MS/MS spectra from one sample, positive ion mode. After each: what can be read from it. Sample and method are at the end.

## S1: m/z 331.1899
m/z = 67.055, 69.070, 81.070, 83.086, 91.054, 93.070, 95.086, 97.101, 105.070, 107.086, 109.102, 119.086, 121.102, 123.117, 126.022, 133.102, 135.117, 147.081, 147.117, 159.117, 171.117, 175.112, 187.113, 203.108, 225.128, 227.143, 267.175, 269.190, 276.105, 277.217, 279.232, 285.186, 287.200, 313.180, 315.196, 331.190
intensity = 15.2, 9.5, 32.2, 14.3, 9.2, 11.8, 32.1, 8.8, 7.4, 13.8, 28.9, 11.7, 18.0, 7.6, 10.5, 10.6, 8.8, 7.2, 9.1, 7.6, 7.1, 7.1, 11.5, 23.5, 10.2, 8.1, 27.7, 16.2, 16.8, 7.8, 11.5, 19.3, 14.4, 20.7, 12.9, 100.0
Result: Composition C20H27O4+; not identified further. Observed at 4.8 min.
Peaks: 67.055 C5H7+; 69.070 C5H9+; 81.070 C6H9+; 83.086 C6H11+; 91.054 C7H7+; 93.070 C7H9+; 95.086 C7H11+; 97.101 C7H13+; 105.070 C8H9+; 107.086 C8H11+; 109.102 C8H13+; 119.086 C9H11+; 121.102 C9H13+; 123.117 C9H15+; 133.102 C10H13+; 135.117 C10H15+; 147.081 C10H11O+; 147.117 C11H15+; 159.117 C12H15+; 171.117 C13H15+; 175.112 C12H15O+; 187.113 C13H15O+; 203.108 C13H15O2+; 225.128 C16H17O+; 227.143 C16H19O+; 267.175 C19H23O+ (CH2O2 + H2O lost); 269.190 C19H25O+ (CH2O3 lost); 285.186 C19H25O2+ (CH2O2 lost); 287.200 C19H27O2+ (CO2 lost); 313.180 C20H25O3+ (H2O lost); 331.190 precursor

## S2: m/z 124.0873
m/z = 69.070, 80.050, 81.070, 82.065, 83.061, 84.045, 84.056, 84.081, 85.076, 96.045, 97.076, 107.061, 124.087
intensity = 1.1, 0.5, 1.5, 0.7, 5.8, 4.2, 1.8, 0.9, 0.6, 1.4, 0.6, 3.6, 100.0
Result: Composition C6H10N3+; not identified further. Likely class: Diazines. Observed at 5.5 min.
Peaks: 69.070 C5H9+ (CHN3 lost); 80.050 C5H6N+ (CH4N2 lost); 82.065 C5H8N+ (CH2N2 lost); 83.061 C4H7N2+ (C2H3N lost); 84.056 C3H6N3+ (C3H4 lost); 84.081 C5H10N+ (CN2 lost); 85.076 C4H9N2+ (C2HN lost); 97.076 C5H9N2+ (HCN lost); 107.061 C6H7N2+ (NH3 lost); 124.087 precursor

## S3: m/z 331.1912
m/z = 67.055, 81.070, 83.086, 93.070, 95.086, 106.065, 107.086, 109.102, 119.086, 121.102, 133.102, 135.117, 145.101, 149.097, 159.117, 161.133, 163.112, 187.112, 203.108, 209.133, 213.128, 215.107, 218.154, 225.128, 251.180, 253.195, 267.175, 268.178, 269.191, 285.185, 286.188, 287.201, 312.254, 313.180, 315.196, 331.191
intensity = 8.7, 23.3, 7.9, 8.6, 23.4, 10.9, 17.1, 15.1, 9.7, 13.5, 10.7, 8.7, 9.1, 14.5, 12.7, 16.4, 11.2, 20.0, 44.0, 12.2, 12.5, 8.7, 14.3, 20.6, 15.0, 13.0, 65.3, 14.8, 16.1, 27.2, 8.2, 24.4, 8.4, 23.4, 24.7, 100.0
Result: Composition C20H27O4+; not identified further. Likely class: Prenol lipids. Observed at 4.4 min.
Peaks: 67.055 C5H7+; 81.070 C6H9+; 83.086 C6H11+; 93.070 C7H9+; 95.086 C7H11+; 107.086 C8H11+; 109.102 C8H13+; 119.086 C9H11+; 121.102 C9H13+; 133.102 C10H13+; 135.117 C10H15+; 145.101 C11H13+; 149.097 C10H13O+; 159.117 C12H15+; 161.133 C12H17+; 163.112 C11H15O+; 187.112 C13H15O+; 203.108 C13H15O2+; 209.133 C16H17+; 213.128 C15H17O+; 215.107 C14H15O2+; 225.128 C16H17O+; 251.180 C19H23+ (CH4O4 lost); 253.195 C19H25+ (CH2O4 lost); 267.175 C19H23O+ (CH2O2 + H2O lost); 269.191 C19H25O+ (CH2O3 lost); 285.185 C19H25O2+ (CH2O2 lost); 287.201 C19H27O2+ (CO2 lost); 313.180 C20H25O3+ (H2O lost); 331.191 precursor

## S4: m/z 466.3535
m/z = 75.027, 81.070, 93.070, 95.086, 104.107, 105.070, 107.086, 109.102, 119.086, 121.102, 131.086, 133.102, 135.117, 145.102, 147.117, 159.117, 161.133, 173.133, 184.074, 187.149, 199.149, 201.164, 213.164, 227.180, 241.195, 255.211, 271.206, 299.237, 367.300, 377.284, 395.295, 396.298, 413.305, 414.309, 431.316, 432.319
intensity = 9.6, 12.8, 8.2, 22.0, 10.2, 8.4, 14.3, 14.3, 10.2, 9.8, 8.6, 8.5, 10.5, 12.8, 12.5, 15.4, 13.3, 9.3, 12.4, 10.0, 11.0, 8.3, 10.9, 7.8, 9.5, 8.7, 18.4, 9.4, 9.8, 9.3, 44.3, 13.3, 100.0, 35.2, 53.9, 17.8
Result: C27H48NO5+; most likely C27H44O5 as [M+NH4]+. No structure assigned. Likely class: Steroids and steroid derivatives. Observed at 4.6 min.
Peaks: 81.070 C6H9+; 93.070 C7H9+; 95.086 C7H11+; 105.070 C8H9+; 107.086 C8H11+; 109.102 C8H13+; 119.086 C9H11+; 121.102 C9H13+; 131.086 C10H11+; 133.102 C10H13+; 135.117 C10H15+; 145.102 C11H13+; 147.117 C11H15+; 159.117 C12H15+; 161.133 C12H17+; 173.133 C13H17+; 184.074 C9H12O4+•; 187.149 C14H19+; 199.149 C15H19+; 201.164 C15H21+; 213.164 C16H21+; 227.180 C17H23+; 241.195 C18H25+; 255.211 C19H27+; 367.300 C26H39O+ (CH9NO4 lost); 377.284 C27H37O+ (H11NO4 lost); 395.295 C27H39O2+ (H9NO3 lost); 413.305 C27H41O3+ (2 H2O + NH3 lost); 431.316 C27H43O4+ (H2O + NH3 lost)
Candidates for C27H44O5 [M+NH4]+, with the chance of each: CC(=CCCC(C)C1CCC2C3C(O)CC4CC(O)CCC4(C)C3CC(O)C12C)C(=O)O: 0.13; CC(CCC(O)C(C)C(=O)O)C1CCC2C3C(O)C=C4CC(O)CCC4(C)C3CCC12C: 0.07; something else: 0.80

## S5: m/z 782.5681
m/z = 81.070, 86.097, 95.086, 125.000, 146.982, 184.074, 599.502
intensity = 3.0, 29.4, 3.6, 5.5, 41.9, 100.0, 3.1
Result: Composition C42H82NNaO8P+; not identified further. Likely class: Glycerophospholipids. Observed at 5.3 min.
Peaks: 86.097 C5H12N+; 146.982 C2H5NaO4P+

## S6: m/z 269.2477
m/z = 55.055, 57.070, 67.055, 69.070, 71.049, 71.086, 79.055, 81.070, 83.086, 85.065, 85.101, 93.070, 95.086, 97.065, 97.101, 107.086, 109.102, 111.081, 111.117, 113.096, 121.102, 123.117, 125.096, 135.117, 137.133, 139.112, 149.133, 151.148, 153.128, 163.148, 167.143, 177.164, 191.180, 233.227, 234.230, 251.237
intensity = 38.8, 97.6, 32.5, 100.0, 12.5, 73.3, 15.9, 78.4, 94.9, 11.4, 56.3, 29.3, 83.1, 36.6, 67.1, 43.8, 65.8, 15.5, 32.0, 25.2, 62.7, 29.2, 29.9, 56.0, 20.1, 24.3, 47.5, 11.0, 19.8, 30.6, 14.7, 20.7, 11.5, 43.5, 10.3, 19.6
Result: Composition C17H33O2+; not identified further. Likely class: Fatty Acyls. Observed at 5.3 min.
Peaks: 55.055 C4H7+; 57.070 C4H9+; 67.055 C5H7+; 69.070 C5H9+; 71.049 C4H7O+; 71.086 C5H11+; 79.055 C6H7+; 81.070 C6H9+; 83.086 C6H11+; 85.065 C5H9O+; 85.101 C6H13+; 93.070 C7H9+; 95.086 C7H11+; 97.065 C6H9O+; 97.101 C7H13+; 107.086 C8H11+; 109.102 C8H13+; 111.081 C7H11O+; 111.117 C8H15+; 113.096 C7H13O+; 121.102 C9H13+; 123.117 C9H15+; 125.096 C8H13O+; 135.117 C10H15+; 137.133 C10H17+; 139.112 C9H15O+; 151.148 C11H19+; 153.128 C10H17O+; 167.143 C11H19O+; 191.180 C14H23+ (C3H10O2 lost); 233.227 C17H29+ (2 H2O lost); 251.237 C17H31O+ (H2O lost)
Candidates for C17H34O3 [M+H-H2O]+, with the chance of each: methyl 7-hydroxyhexadecanoate, CCCCCCCCCC(O)CCCCCC(=O)OC: 0.07; methyl 10-hydroxyhexadecanoate, CCCCCCC(O)CCCCCCCCC(=O)OC: 0.07; methyl 8-hydroxyhexadecanoate, CCCCCCCCC(O)CCCCCCC(=O)OC: 0.06; methyl 6-hydroxyhexadecanoate, CCCCCCCCCCC(O)CCCCC(=O)OC: 0.05; methyl 9-hydroxyhexadecanoate, CCCCCCCC(O)CCCCCCCC(=O)OC: 0.03; something else: 0.72

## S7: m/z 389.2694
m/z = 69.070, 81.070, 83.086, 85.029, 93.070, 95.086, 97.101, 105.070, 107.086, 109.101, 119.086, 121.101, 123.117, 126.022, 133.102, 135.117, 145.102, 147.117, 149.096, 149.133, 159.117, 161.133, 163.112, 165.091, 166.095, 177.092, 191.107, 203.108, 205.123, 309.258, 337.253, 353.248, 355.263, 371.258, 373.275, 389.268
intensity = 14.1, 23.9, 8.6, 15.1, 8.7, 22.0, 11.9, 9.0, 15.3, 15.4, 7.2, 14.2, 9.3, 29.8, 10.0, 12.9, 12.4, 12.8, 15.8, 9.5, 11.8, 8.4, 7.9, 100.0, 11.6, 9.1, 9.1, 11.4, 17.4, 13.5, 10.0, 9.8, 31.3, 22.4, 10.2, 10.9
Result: Ion formula probably C24H37O4+. Observed at 5.2 min.
Peaks: 69.070 C5H9+; 81.070 C6H9+; 83.086 C6H11+; 85.029 C4H5O2+; 93.070 C7H9+; 95.086 C7H11+; 97.101 C7H13+; 105.070 C8H9+; 107.086 C8H11+; 109.101 C8H13+; 119.086 C9H11+; 121.101 C9H13+; 123.117 C9H15+; 133.102 C10H13+; 135.117 C10H15+; 145.102 C11H13+; 147.117 C11H15+; 149.096 C10H13O+; 149.133 C11H17+; 159.117 C12H15+; 161.133 C12H17+; 163.112 C11H15O+; 165.091 C10H13O2+; 177.092 C11H13O2+; 191.107 C12H15O2+; 203.108 C13H15O2+; 205.123 C13H17O2+; 309.258 C23H33+ (CH4O4 lost); 353.248 C24H33O2+ (2 H2O lost); 371.258 C24H35O3+ (H2O lost); 389.268 precursor

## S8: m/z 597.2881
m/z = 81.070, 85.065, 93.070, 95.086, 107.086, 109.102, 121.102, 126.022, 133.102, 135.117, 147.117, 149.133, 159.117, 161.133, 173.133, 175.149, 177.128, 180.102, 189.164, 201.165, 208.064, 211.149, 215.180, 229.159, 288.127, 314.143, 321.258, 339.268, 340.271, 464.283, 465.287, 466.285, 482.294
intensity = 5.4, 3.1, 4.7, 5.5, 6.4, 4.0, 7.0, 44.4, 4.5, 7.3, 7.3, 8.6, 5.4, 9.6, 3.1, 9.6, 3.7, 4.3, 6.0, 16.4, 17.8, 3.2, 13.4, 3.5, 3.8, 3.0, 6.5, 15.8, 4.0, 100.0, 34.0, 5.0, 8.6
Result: [M+NH4]+ of C26H45NO9S2: Taurochenodeoxycholic acid 3-sulfate, CC(CCC(=O)NCCS(=O)(=O)O)C1CCC2C3C(O)CC4CC(OS(=O)(=O)O)CCC4(C)C3CCC12C, or an isomer much like it. Likely class: Steroids and steroid derivatives. Observed at 4.7 min.
Peaks: 81.070 C6H9+; 93.070 C7H9+; 95.086 C7H11+; 107.086 C8H11+; 109.102 C8H13+; 121.102 C9H13+; 126.022 C2H8NO3S+; 133.102 C10H13+; 135.117 C10H15+; 147.117 C11H15+; 149.133 C11H17+; 159.117 C12H15+; 161.133 C12H17+; 175.149 C13H19+; 180.102 C10H14NO2+; 189.164 C14H21+; 201.165 C15H21+; 208.064 C7H14NO4S+; 215.180 C16H23+; 339.268 C24H35O+
Candidates for C26H45NO9S2 [M+NH4]+, with the chance of each: Taurochenodeoxycholic acid 3-sulfate, CC(CCC(=O)NCCS(=O)(=O)O)C1CCC2C3C(O)CC4CC(OS(=O)(=O)O)CCC4(C)C3CCC12C: 0.38; Taurochenodeoxycholic acid 7-sulfate, CC(CCC(=O)NCCS(=O)(=O)O)C1CCC2C3C(OS(=O)(=O)O)CC4CC(O)CCC4(C)C3CCC12C: 0.12; taurodeoxycholic acid 3-sulfate, CC(CCC(=O)NCCS(=O)(=O)O)C1CCC2C3CCC4CC(OS(=O)(=O)O)CCC4(C)C3CC(O)C12C: 0.09; something else: 0.41

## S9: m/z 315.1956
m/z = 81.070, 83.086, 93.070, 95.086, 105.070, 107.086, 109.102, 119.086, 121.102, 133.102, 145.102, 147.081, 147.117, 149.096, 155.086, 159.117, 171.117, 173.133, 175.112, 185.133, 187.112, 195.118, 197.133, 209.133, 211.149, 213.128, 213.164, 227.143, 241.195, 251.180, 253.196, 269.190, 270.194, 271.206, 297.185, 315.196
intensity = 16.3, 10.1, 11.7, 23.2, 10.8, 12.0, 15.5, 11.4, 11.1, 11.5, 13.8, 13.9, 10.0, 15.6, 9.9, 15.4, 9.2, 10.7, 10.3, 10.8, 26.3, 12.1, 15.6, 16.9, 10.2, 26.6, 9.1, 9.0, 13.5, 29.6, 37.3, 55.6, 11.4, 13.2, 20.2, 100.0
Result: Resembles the [M+H-H2O]+ spectrum of 7-hydroxy-1,4a-dimethyl-9-oxo-7-propan-2-yl-2,3,4,4b,5,6,10,10a-octahydrophenanthrene-1-carboxylic acid (CC(C)C1(O)C=C2C(=O)CC3C(C)(C(=O)O)CCCC3(C)C2CC1, m/z 317.2111); the precursor differs by -H2. Ion formula C20H27O3+. The link is tentative. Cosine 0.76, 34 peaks. May be an in-source fragment of S3. Observed at 4.4 min.
Peaks: 81.070 C6H9+; 93.070 C7H9+; 95.086 C7H11+; 105.070 C8H9+; 107.086 C8H11+; 109.102 C8H13+; 119.086 C9H11+; 121.102 C9H13+; 133.102 C10H13+; 145.102 C11H13+; 147.081 C10H11O+; 147.117 C11H15+; 149.096 C10H13O+; 155.086 C12H11+; 159.117 C12H15+; 171.117 C13H15+; 173.133 C13H17+; 175.112 C12H15O+; 185.133 C14H17+; 187.112 C13H15O+; 195.118 C15H15+; 197.133 C15H17+; 209.133 C16H17+; 211.149 C16H19+; 213.128 C15H17O+; 241.195 C18H25+ (C2H2O3 lost); 251.180 C19H23+ (CH2O2 + H2O lost); 253.196 C19H25+ (CH2O3 lost); 269.190 C19H25O+ (CH2O2 lost); 271.206 C19H27O+ (CO2 lost); 297.185 C20H25O2+ (H2O lost); 315.196 precursor

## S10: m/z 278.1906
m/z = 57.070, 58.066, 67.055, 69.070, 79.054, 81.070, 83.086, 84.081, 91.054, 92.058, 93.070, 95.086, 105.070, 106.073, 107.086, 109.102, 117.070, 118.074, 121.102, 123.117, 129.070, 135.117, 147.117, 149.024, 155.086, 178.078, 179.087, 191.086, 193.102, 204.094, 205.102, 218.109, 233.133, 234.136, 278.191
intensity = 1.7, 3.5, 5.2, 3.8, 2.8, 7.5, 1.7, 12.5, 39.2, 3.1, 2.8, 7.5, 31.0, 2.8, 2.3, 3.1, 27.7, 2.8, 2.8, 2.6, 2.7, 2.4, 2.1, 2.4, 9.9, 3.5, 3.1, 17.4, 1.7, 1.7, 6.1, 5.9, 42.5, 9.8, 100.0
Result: Level 3: C20H23N | [M+H]+ | Amitriptyline or isomer | CN(C)CCC=C1c2ccccc2CCc2ccccc21. Belongs to Dibenzocycloheptenes. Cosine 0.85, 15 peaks. Observed at 4.8 min.
Peaks: 58.066 C3H8N+; 84.081 C5H10N+; 91.054 C7H7+; 105.070 C8H9+; 117.070 C9H9+; 129.070 C10H9+; 155.086 C12H11+; 179.087 C14H11+ (C6H13N lost); 191.086 C15H11+ (C5H13N lost); 193.102 C15H13+ (C5H11N lost); 205.102 C16H13+ (C4H11N lost); 218.109 C17H14+•; 233.133 C18H17+ (C2H7N lost); 278.191 precursor

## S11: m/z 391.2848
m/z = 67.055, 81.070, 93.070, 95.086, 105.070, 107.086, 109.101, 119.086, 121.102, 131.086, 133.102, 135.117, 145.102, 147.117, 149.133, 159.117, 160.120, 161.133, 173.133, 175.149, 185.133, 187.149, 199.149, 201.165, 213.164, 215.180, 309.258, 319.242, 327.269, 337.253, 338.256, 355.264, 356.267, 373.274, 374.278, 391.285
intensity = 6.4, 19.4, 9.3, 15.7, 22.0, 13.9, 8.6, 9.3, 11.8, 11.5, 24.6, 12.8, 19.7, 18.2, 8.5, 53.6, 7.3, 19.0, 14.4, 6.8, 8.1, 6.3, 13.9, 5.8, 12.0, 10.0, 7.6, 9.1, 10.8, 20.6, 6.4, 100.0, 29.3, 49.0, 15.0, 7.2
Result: Composition C24H39O4+; not identified further. Likely class: Steroids and steroid derivatives. Observed at 4.5 min.
Peaks: 67.055 C5H7+; 81.070 C6H9+; 93.070 C7H9+; 95.086 C7H11+; 105.070 C8H9+; 107.086 C8H11+; 109.101 C8H13+; 119.086 C9H11+; 121.102 C9H13+; 131.086 C10H11+; 133.102 C10H13+; 135.117 C10H15+; 145.102 C11H13+; 147.117 C11H15+; 149.133 C11H17+; 159.117 C12H15+; 161.133 C12H17+; 173.133 C13H17+; 175.149 C13H19+; 185.133 C14H17+; 187.149 C14H19+; 199.149 C15H19+; 201.165 C15H21+; 213.164 C16H21+; 215.180 C16H23+; 309.258 C23H33+ (CH6O4 lost); 319.242 C24H31+ (H8O4 lost); 327.269 C23H35O+ (CH2O2 + H2O lost); 337.253 C24H33O+ (3 H2O lost); 355.264 C24H35O2+ (2 H2O lost); 373.274 C24H37O3+ (H2O lost); 391.285 precursor

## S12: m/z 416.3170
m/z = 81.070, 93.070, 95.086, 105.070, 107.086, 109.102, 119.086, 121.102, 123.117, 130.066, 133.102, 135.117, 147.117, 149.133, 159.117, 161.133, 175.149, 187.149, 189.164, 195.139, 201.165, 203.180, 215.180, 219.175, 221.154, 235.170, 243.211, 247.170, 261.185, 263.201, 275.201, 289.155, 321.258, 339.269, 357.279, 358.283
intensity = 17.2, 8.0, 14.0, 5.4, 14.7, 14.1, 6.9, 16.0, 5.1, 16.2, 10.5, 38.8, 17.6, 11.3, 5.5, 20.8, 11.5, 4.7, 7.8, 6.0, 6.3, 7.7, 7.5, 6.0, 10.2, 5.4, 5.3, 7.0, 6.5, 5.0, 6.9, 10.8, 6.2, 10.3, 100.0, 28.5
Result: Composition C26H42NO3+; not identified further. Likely class: Steroids and steroid derivatives. Observed at 4.5 min.
Peaks: 81.070 C6H9+; 93.070 C7H9+; 95.086 C7H11+; 105.070 C8H9+; 107.086 C8H11+; 109.102 C8H13+; 119.086 C9H11+; 121.102 C9H13+; 123.117 C9H15+; 130.066 C9H8N+; 133.102 C10H13+; 135.117 C10H15+; 147.117 C11H15+; 149.133 C11H17+; 159.117 C12H15+; 161.133 C12H17+; 175.149 C13H19+; 187.149 C14H19+; 189.164 C14H21+; 195.139 C12H19O2+; 201.165 C15H21+; 203.180 C15H23+; 215.180 C16H23+; 219.175 C15H23O+; 221.154 C14H21O2+; 235.170 C15H23O2+; 243.211 C18H27+; 247.170 C16H23O2+; 261.185 C17H25O2+; 263.201 C17H27O2+; 275.201 C18H27O2+; 321.258 C24H33+ (C2H9NO3 lost); 339.269 C24H35O+ (C2H7NO2 lost); 357.279 C24H37O2+ (C2H5NO lost)

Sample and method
Source: Mus musculus
Instrument: Q-Exactive
Material: feces
Data set: assorted dataset
Tags: hypoxia atherosclerosis sleep apnea
